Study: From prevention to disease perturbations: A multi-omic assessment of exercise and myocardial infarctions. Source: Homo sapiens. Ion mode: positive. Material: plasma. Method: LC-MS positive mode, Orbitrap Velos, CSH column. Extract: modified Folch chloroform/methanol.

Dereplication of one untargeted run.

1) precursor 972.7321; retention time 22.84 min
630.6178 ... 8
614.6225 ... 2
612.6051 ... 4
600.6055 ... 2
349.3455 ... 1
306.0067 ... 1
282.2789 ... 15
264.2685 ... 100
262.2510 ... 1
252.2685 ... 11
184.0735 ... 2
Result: Lipid Hex2Cer 42:2;O2 (C54H101NO13, [M+H]+); chains and positions are not fixed.
Assigned peaks: 630.6178 C42H80NO2+; 282.2789 C18H36NO+; 264.2685 C18H34N+; 252.2685 C17H34N+

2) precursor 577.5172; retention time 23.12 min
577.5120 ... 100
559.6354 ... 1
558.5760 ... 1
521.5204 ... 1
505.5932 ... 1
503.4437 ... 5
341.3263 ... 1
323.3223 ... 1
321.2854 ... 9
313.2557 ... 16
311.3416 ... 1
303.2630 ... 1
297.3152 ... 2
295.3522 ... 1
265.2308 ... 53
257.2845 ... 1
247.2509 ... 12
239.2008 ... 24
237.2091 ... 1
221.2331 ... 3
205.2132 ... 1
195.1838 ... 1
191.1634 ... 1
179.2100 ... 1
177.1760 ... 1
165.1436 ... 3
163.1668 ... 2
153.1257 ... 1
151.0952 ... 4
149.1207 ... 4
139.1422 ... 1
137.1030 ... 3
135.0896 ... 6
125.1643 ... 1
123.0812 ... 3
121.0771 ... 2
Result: Unknown.

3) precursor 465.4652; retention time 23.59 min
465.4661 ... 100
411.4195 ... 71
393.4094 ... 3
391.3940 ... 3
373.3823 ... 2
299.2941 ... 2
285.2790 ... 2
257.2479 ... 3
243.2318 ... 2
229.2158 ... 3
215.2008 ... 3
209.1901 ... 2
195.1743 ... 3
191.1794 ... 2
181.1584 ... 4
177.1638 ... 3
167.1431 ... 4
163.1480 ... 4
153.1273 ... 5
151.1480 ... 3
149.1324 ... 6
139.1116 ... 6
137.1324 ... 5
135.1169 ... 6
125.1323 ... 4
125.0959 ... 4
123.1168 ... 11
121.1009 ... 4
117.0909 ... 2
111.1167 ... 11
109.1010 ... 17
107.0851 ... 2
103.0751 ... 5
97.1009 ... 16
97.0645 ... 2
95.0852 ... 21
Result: Formula only (level 4): ion C31H61O2+; adduct uncertain.
Assigned peaks: 465.4661 precursor; 411.4195 C27H55O2+ (C4H6 lost); 391.3940 C27H51O+ (C4H10O lost); 181.1584 C12H21O+; 167.1431 C11H19O+; 163.1480 C12H19+; 153.1273 C10H17O+; 149.1324 C11H17+; 139.1116 C9H15O+; 137.1324 C10H17+; 135.1169 C10H15+; 125.1323 C9H17+; 125.0959 C8H13O+; 123.1168 C9H15+; 121.1009 C9H13+; 111.1167 C8H15+; 109.1010 C8H13+; 103.0751 C5H11O2+; 97.1009 C7H13+; 95.0852 C7H11+

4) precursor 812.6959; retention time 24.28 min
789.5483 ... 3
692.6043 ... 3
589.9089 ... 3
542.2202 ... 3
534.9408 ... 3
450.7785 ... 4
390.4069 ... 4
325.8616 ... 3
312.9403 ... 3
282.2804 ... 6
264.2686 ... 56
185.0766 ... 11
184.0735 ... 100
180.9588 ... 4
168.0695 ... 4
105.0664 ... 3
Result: Fragments are those of a hexosylceramide. Mass fits HexCer 18:1;O2/24:0, C48H93NO8, as [M+H]+.
Assigned peaks: 264.2686 C18H34N+

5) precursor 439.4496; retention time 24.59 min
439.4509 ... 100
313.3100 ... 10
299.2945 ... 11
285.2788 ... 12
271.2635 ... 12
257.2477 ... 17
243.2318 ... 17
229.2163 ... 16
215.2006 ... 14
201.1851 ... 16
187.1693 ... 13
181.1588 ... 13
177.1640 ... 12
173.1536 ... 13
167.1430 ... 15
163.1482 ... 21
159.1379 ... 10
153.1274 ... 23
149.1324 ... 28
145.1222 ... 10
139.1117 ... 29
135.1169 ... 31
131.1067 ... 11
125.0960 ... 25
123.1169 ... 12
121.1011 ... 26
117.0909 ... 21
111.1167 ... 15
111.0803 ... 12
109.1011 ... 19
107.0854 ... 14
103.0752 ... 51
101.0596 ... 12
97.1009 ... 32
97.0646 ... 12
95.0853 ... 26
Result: The ion is C29H59O2+. Likely class: Fatty Acyls.
Assigned peaks: 439.4509 precursor; 313.3100 C20H41O2+; 299.2945 C19H39O2+; 285.2788 C18H37O2+; 271.2635 C17H35O2+; 257.2477 C16H33O2+; 243.2318 C15H31O2+; 229.2163 C14H29O2+; 215.2006 C13H27O2+; 201.1851 C12H25O2+; 187.1693 C11H23O2+; 181.1588 C12H21O+; 177.1640 C13H21+; 173.1536 C10H21O2+; 167.1430 C11H19O+; 163.1482 C12H19+; 159.1379 C9H19O2+; 153.1274 C10H17O+; 149.1324 C11H17+; 145.1222 C8H17O2+; 139.1117 C9H15O+; 135.1169 C10H15+; 131.1067 C7H15O2+; 125.0960 C8H13O+; 123.1169 C9H15+; 121.1011 C9H13+; 117.0909 C6H13O2+; 111.1167 C8H15+; 111.0803 C7H11O+; 109.1011 C8H13+; 107.0854 C8H11+; 103.0752 C5H11O2+; 101.0596 C5H9O2+; 97.1009 C7H13+; 97.0646 C6H9O+; 95.0853 C7H11+

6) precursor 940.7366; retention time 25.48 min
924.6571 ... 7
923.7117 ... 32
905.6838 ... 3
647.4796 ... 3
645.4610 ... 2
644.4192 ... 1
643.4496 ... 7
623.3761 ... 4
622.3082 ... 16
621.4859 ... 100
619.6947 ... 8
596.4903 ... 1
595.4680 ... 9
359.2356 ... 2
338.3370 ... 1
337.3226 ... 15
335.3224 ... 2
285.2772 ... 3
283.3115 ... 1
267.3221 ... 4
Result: Ion formula probably C61H98NO6+.
Assigned peaks: 923.7117 C61H95O6+ (NH3 lost); 621.4859 C41H65O4+

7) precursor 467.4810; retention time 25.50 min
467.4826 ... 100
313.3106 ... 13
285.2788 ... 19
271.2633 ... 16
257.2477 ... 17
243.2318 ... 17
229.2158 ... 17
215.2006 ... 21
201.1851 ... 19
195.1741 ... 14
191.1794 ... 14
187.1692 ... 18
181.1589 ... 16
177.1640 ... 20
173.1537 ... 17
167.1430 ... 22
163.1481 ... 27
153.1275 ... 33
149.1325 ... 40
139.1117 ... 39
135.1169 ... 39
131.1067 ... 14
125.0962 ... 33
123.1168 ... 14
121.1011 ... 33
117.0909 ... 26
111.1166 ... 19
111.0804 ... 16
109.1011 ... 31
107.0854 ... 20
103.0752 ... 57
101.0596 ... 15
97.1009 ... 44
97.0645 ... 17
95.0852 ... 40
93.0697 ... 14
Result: Ion formula probably C31H63O2+. Likely class: Fatty Acyls.
Assigned peaks: 467.4826 precursor; 313.3106 C20H41O2+; 285.2788 C18H37O2+; 271.2633 C17H35O2+; 257.2477 C16H33O2+; 243.2318 C15H31O2+; 229.2158 C14H29O2+; 215.2006 C13H27O2+; 201.1851 C12H25O2+; 195.1741 C13H23O+; 191.1794 C14H23+; 187.1692 C11H23O2+; 181.1589 C12H21O+; 177.1640 C13H21+; 173.1537 C10H21O2+; 167.1430 C11H19O+; 163.1481 C12H19+; 153.1275 C10H17O+; 149.1325 C11H17+; 139.1117 C9H15O+; 135.1169 C10H15+; 131.1067 C7H15O2+; 125.0962 C8H13O+; 123.1168 C9H15+; 121.1011 C9H13+; 117.0909 C6H13O2+; 111.1166 C8H15+; 111.0804 C7H11O+; 109.1011 C8H13+; 107.0854 C8H11+; 103.0752 C5H11O2+; 101.0596 C5H9O2+; 97.1009 C7H13+; 97.0645 C6H9O+; 95.0852 C7H11+; 93.0697 C7H9+

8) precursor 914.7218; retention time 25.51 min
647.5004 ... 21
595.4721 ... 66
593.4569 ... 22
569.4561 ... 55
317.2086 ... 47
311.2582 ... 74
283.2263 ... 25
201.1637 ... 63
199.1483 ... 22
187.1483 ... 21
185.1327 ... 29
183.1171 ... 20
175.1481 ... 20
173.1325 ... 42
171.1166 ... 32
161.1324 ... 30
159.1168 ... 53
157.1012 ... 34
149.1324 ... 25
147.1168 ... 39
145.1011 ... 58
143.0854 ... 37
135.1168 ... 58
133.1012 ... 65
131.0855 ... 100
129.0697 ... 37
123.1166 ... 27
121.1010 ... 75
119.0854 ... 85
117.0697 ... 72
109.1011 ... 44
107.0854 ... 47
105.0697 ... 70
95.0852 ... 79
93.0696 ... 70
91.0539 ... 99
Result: Lipid: TG 56:11 (C59H92O6, [M+NH4]+).
Assigned peaks: 595.4721 C39H63O4+; 593.4569 C39H61O4+; 569.4561 C37H61O4+; 311.2582 C19H35O3+; 283.2263 C17H31O3+; 201.1637 C15H21+; 199.1483 C15H19+; 187.1483 C14H19+; 185.1327 C14H17+; 183.1171 C14H15+; 175.1481 C13H19+; 173.1325 C13H17+; 171.1166 C13H15+; 161.1324 C12H17+; 159.1168 C12H15+; 157.1012 C12H13+; 149.1324 C11H17+; 147.1168 C11H15+; 145.1011 C11H13+; 143.0854 C11H11+; 135.1168 C10H15+; 133.1012 C10H13+; 131.0855 C10H11+; 129.0697 C10H9+; 123.1166 C9H15+; 121.1010 C9H13+; 119.0854 C9H11+; 117.0697 C9H9+; 109.1011 C8H13+; 107.0854 C8H11+; 105.0697 C8H9+; 95.0852 C7H11+; 93.0696 C7H9+; 91.0539 C7H7+
